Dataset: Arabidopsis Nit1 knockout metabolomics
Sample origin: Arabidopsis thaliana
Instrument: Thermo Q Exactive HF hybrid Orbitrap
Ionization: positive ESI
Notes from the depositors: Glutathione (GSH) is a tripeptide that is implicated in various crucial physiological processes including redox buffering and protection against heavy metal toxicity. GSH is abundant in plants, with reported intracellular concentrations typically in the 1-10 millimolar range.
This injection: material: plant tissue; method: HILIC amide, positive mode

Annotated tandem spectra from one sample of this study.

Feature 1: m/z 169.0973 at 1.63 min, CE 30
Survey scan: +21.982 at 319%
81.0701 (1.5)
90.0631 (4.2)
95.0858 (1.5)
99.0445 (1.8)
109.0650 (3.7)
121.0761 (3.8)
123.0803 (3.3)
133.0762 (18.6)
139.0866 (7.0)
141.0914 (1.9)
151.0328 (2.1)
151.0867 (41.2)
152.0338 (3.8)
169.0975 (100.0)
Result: C8H13N2O2+; most likely C8H12N2O2 as [M+H]+. No structure assigned. (p = 0.94).
Peak assignments: 99.0445 C5H7O2+ (C3H6N2 lost); 109.0650 C7H9O+ (CH4N2O lost); 121.0761 C7H9N2+ (CH4O2 lost); 133.0762 C8H9N2+ (2 H2O lost); 139.0866 C7H11N2O+ (CH2O lost); 151.0867 C8H11N2O+ (H2O lost); 169.0975 precursor
Ranked candidates for C8H12N2O2 [M+H]+: 2-[5-(2-hydroxyethyl)pyrazin-2-yl]ethanol, OCCc1cnc(CCO)cn1, p=0.34; 2-[3-(2-hydroxyethyl)pyrazin-2-yl]ethanol, OCCc1nccnc1CCO, p=0.25; something else, p=0.41

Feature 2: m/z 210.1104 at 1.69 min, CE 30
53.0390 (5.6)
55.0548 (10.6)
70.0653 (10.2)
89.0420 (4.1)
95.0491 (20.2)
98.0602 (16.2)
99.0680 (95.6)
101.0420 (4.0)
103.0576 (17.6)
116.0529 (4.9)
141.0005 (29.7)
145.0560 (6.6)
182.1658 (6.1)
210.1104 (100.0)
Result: Composition C9H17NNaO3+; not identified further. Another ion of the same compound would help confirm this. (p = 0.97).
Peak assignments: 53.0390 C4H5+; 55.0548 C4H7+; 70.0653 C4H8N+; 95.0491 C6H7O+; 98.0602 C5H8NO+; 210.1104 precursor

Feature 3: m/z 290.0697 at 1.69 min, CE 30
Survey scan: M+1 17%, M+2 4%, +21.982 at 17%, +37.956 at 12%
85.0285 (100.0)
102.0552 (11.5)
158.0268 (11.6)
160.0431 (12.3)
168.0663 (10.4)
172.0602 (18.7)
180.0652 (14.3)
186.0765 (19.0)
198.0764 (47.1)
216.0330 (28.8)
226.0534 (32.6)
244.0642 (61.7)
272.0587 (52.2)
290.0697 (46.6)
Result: C11H16NO6S+; most likely C11H15NO6S as [M+H]+. No structure assigned. Likely class: Carboxylic acids and derivatives. (p = 0.88).
Peak assignments: 85.0285 C4H5O2+; 102.0552 C4H8NO2+; 158.0268 C6H8NO2S+; 160.0431 C6H10NO2S+; 168.0663 C8H10NO3+; 172.0602 C7H10NO4+; 180.0652 C9H10NO3+; 186.0765 C8H12NO4+; 198.0764 C9H12NO4+ (C2H4O2S lost); 216.0330 C8H10NO4S+ (C3H6O2 lost); 226.0534 C10H12NO3S+ (CH2O2 + H2O lost); 244.0642 C10H14NO4S+ (CH2O2 lost); 272.0587 C11H14NO5S+ (H2O lost); 290.0697 precursor

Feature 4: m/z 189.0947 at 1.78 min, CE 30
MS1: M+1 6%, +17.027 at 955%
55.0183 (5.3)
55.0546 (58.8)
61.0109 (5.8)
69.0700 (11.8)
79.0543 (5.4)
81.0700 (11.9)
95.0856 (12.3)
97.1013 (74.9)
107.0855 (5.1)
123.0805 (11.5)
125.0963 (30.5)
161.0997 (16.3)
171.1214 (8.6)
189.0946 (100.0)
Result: Composition C9H17O2S+; not identified further. (p = 0.94).
Peak assignments: 55.0183 C3H3O+; 55.0546 C4H7+; 61.0109 C2H5S+; 69.0700 C5H9+; 79.0543 C6H7+; 81.0700 C6H9+; 95.0856 C7H11+ (C2H6O2S lost); 97.1013 C7H13+ (C2H4O2S lost); 107.0855 C8H11+ (CH6O2S lost); 123.0805 C8H11O+ (CH6OS lost); 125.0963 C8H13O+ (CH4OS lost); 161.0997 C8H17OS+ (CO lost); 189.0946 precursor

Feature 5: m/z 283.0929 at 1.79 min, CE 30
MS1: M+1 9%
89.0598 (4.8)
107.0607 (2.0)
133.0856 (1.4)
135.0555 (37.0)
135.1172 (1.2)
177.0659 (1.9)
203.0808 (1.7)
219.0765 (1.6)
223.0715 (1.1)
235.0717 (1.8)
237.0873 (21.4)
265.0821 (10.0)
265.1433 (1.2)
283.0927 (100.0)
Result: Best ion formula, uncertain: C12H15N2O6+. (p = 0.76).
Peak assignments: 89.0598 C4H9O2+; 107.0607 C6H7N2+; 135.0555 C7H7N2O+; 177.0659 C9H9N2O2+; 219.0765 C11H11N2O3+ (CH2O2 + H2O lost); 235.0717 C11H11N2O4+ (CH4O2 lost); 237.0873 C11H13N2O4+ (CH2O2 lost); 265.0821 C12H13N2O5+ (H2O lost); 283.0927 precursor

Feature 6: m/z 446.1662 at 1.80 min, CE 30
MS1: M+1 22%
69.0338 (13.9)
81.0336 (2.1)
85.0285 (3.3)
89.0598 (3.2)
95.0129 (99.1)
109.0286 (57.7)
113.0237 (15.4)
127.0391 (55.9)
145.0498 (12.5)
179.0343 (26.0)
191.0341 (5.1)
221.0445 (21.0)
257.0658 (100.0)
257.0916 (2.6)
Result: C19H28NO11+; most likely C19H24O11 as [M+NH4]+. No structure assigned. (p = 0.98).
Peak assignments: 69.0338 C4H5O+; 95.0129 C5H3O2+; 109.0286 C6H5O2+; 113.0237 C5H5O3+; 127.0391 C6H7O3+; 145.0498 C6H9O4+; 179.0343 C9H7O4+; 191.0341 C10H7O4+; 221.0445 C11H9O5+; 257.0658 C11H13O7+

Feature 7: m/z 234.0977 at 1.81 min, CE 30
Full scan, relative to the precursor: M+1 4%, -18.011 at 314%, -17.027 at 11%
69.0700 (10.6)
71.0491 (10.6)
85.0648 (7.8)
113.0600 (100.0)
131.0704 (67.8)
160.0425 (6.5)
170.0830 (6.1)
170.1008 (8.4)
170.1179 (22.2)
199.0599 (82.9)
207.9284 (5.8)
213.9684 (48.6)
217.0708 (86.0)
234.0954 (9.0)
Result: C9H16NO6+; most likely C9H12O6 as [M+NH4]+. No structure assigned. (p = 0.93).
Peak assignments: 69.0700 C5H9+; 71.0491 C4H7O+; 85.0648 C5H9O+; 113.0600 C6H9O2+; 131.0704 C6H11O3+; 199.0599 C9H11O5+ (H2O + NH3 lost); 217.0708 C9H13O6+ (NH3 lost); 234.0954 precursor

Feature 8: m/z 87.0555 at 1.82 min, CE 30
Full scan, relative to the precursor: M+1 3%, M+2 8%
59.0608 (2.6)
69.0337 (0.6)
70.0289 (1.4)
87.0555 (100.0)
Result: Composition C3H7N2O+; not identified further. (p = 0.99).
Peak assignments: 59.0608 C2H7N2+ (CO lost); 70.0289 C3H4NO+ (NH3 lost); 87.0555 precursor
Ranked candidates for C3H6N2O [M+H]+: 2-aminoprop-2-enamide, C=C(N)C(N)=O, p=0.05; 2-Imidazolidinone, O=C1NCCN1, p=0.04; 3-(methylamino)aziridin-2-one, CNC1NC1=O, p=0.03; something else, p=0.88
